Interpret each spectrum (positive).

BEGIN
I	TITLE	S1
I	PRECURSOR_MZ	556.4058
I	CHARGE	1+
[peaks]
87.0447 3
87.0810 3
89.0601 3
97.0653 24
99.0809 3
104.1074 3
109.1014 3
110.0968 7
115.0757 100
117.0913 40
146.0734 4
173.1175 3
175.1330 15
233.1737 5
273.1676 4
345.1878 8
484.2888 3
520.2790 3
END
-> Likely formula C27H54O10 ([M+NH4]+, ion C27H58NO10+). Retention time: 531 s.
Peaks:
  175.1330 = C9H19O3+
  117.0913 = C6H13O2+
  115.0757 = C6H11O2+
  97.0653 = C6H9O+

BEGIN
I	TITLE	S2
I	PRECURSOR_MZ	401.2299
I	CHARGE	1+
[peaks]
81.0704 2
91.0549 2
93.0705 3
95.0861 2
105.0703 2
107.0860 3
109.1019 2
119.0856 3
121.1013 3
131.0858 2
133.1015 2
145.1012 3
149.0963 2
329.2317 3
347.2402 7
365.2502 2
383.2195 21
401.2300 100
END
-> Likely formula C22H34O5 ([M+Na]+, ion C22H34NaO5+). Retention time: 533 s.
Peaks:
  401.2300 = C22H34NaO5+ precursor
  383.2195 = C22H32NaO4+ (loss of H2O)
  149.0963 = C10H13O+
  145.1012 = C11H13+
  133.1015 = C10H13+
  131.0858 = C10H11+
  121.1013 = C9H13+
  119.0856 = C9H11+
  109.1019 = C8H13+
  107.0860 = C8H11+
  105.0703 = C8H9+
  95.0861 = C7H11+
  93.0705 = C7H9+
  91.0549 = C7H7+
  81.0704 = C6H9+

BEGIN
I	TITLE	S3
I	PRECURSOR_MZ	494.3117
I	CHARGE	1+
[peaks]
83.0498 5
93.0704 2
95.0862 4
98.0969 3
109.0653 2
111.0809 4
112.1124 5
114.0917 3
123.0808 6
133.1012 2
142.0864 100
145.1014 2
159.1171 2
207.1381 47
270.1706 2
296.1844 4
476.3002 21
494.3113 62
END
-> Ion formula C27H44NO7+; adduct and structure open. Retention time: 534 s.
Peaks:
  494.3113 = C27H44NO7+ precursor
  207.1381 = C13H19O2+
  142.0864 = C7H12NO2+
  123.0808 = C8H11O+
  112.1124 = C7H14N+
  83.0498 = C5H7O+

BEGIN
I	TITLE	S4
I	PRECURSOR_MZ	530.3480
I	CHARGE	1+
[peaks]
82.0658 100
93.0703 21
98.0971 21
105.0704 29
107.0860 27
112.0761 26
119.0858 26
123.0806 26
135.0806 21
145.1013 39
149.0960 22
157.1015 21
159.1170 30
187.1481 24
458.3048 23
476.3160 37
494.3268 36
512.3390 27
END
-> Ion formula C31H48NO6+; adduct and structure open. Retention time: 537 s.
Peaks:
  512.3390 = C31H46NO5+ (loss of H2O)
  494.3268 = C31H44NO4+ (loss of 2 H2O)
  476.3160 = C31H42NO3+ (loss of 3 H2O)
  458.3048 = C28H42O5+•
  187.1481 = C14H19+
  159.1170 = C12H15+
  157.1015 = C12H13+
  149.0960 = C10H13O+
  145.1013 = C11H13+
  135.0806 = C9H11O+
  123.0806 = C8H11O+
  119.0858 = C9H11+
  112.0761 = C6H10NO+
  107.0860 = C8H11+
  105.0704 = C8H9+
  98.0971 = C6H12N+
  93.0703 = C7H9+
  82.0658 = C5H8N+

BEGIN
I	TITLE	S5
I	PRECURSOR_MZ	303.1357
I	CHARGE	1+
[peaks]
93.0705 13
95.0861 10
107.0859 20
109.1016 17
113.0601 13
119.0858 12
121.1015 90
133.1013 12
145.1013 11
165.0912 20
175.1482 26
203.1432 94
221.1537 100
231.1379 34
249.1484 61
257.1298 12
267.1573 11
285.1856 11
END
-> Ion formula C15H24ClO4+; adduct and structure open. Another ion of the same compound would help confirm this. Retention time: 540 s.
Peaks:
  249.1484 = C15H21O3+ (loss of H3ClO)
  231.1379 = C15H19O2+ (loss of H5ClO2)
  221.1537 = C14H21O2+ (loss of CH3ClO2)
  203.1432 = C14H19O+ (loss of CH5ClO3)
  175.1482 = C13H19+
  165.0912 = C10H13O2+
  145.1013 = C11H13+
  133.1013 = C10H13+
  121.1015 = C9H13+
  119.0858 = C9H11+
  113.0601 = C6H9O2+
  109.1016 = C8H13+
  107.0859 = C8H11+
  95.0861 = C7H11+
  93.0705 = C7H9+

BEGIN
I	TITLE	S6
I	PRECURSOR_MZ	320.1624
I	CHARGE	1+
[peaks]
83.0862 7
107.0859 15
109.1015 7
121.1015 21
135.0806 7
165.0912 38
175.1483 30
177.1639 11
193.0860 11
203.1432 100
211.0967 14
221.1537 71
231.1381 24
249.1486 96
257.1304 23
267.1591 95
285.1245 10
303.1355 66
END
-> Ion formula C15H27ClNO4+; adduct and structure open. Retention time: 543 s.
Peaks:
  257.1304 = C14H22ClO2+ (loss of CH5NO2)
  221.1537 = C14H21O2+ (loss of CH6ClNO2)
  203.1432 = C14H19O+
  177.1639 = C13H21+
  175.1483 = C13H19+
  165.0912 = C10H13O2+
  135.0806 = C9H11O+
  121.1015 = C9H13+
  109.1015 = C8H13+
  107.0859 = C8H11+
  83.0862 = C6H11+

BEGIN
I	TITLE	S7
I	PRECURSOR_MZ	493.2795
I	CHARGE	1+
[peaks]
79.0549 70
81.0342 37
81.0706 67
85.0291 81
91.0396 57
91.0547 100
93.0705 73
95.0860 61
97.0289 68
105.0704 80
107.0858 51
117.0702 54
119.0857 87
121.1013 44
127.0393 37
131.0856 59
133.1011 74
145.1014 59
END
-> Ion formula C27H41O8+; adduct and structure open. Retention time: 543 s.
Peaks:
  145.1014 = C11H13+
  133.1011 = C10H13+
  131.0856 = C10H11+
  127.0393 = C6H7O3+
  121.1013 = C9H13+
  119.0857 = C9H11+
  117.0702 = C9H9+
  107.0858 = C8H11+
  105.0704 = C8H9+
  97.0289 = C5H5O2+
  95.0860 = C7H11+
  93.0705 = C7H9+
  91.0547 = C7H7+
  91.0396 = C3H7O3+
  85.0291 = C4H5O2+
  81.0706 = C6H9+
  81.0342 = C5H5O+
  79.0549 = C6H7+

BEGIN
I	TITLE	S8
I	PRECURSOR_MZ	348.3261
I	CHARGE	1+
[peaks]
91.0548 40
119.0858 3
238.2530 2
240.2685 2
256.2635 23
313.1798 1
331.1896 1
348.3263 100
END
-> Ion formula C23H42NO+; adduct and structure open. Class: Benzene and substituted derivatives. Retention time: 545 s.
Peaks:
  348.3263 = C23H42NO+ precursor
  256.2635 = C16H34NO+ (loss of C7H8)
  240.2685 = C16H34N+
  238.2530 = C16H32N+
  119.0858 = C9H11+
  91.0548 = C7H7+

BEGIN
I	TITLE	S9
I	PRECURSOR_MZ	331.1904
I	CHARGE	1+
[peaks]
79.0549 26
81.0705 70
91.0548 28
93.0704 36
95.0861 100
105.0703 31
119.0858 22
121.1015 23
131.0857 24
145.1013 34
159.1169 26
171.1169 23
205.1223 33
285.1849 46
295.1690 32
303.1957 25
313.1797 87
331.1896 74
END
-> Ion formula C20H27O4+; adduct and structure open. Retention time: 545 s.
Peaks:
  331.1896 = C20H27O4+ precursor
  313.1797 = C20H25O3+ (loss of H2O)
  303.1957 = C19H27O3+ (loss of CO)
  285.1849 = C19H25O2+ (loss of CH2O2)
  205.1223 = C13H17O2+
  171.1169 = C13H15+
  159.1169 = C12H15+
  145.1013 = C11H13+
  131.0857 = C10H11+
  121.1015 = C9H13+
  119.0858 = C9H11+
  105.0703 = C8H9+
  95.0861 = C7H11+
  93.0704 = C7H9+
  91.0548 = C7H7+
  81.0705 = C6H9+
  79.0549 = C6H7+

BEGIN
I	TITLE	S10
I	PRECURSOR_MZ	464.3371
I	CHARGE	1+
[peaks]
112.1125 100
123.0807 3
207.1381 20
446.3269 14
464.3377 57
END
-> Best ion formula, uncertain: C27H46NO5+. Class: Steroids and steroid derivatives. Retention time: 548 s.
Peaks:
  464.3377 = C27H46NO5+ precursor
  446.3269 = C27H44NO4+ (loss of H2O)
  207.1381 = C13H19O2+
  112.1125 = C7H14N+

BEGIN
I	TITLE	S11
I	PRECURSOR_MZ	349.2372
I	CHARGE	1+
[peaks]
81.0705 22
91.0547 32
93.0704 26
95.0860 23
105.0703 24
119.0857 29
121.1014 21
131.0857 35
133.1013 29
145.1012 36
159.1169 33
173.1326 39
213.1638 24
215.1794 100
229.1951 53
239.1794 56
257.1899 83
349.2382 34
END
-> Ion formula C21H33O4+; adduct and structure open. Retention time: 558 s.
Peaks:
  349.2382 = C21H33O4+ precursor
  257.1899 = C18H25O+ (loss of C3H8O3)
  239.1794 = C18H23+
  229.1951 = C17H25+
  215.1794 = C16H23+
  213.1638 = C16H21+
  173.1326 = C13H17+
  159.1169 = C12H15+
  145.1012 = C11H13+
  133.1013 = C10H13+
  131.0857 = C10H11+
  121.1014 = C9H13+
  119.0857 = C9H11+
  105.0703 = C8H9+
  95.0860 = C7H11+
  93.0704 = C7H9+
  91.0547 = C7H7+
  81.0705 = C6H9+

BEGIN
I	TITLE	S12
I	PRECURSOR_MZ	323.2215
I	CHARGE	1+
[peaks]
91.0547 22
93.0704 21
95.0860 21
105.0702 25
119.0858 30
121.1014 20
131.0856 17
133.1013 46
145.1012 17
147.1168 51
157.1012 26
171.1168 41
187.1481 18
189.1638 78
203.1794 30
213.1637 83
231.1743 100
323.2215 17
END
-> Ion formula C19H31O4+; adduct and structure open. Retention time: 559 s.
Peaks:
  323.2215 = C19H31O4+ precursor
  231.1743 = C16H23O+ (loss of C3H8O3)
  213.1637 = C16H21+
  203.1794 = C15H23+
  189.1638 = C14H21+
  187.1481 = C14H19+
  171.1168 = C13H15+
  157.1012 = C12H13+
  147.1168 = C11H15+
  145.1012 = C11H13+
  133.1013 = C10H13+
  131.0856 = C10H11+
  121.1014 = C9H13+
  119.0858 = C9H11+
  105.0702 = C8H9+
  95.0860 = C7H11+
  93.0704 = C7H9+
  91.0547 = C7H7+

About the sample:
Source given for the study: environmental samples
Mass spectrometer: Q Exactive
Preparation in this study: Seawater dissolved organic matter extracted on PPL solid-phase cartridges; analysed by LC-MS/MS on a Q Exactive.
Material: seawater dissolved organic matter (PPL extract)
Setting: coastal survey (SMART)
Extract: PPL solid phase extraction
Data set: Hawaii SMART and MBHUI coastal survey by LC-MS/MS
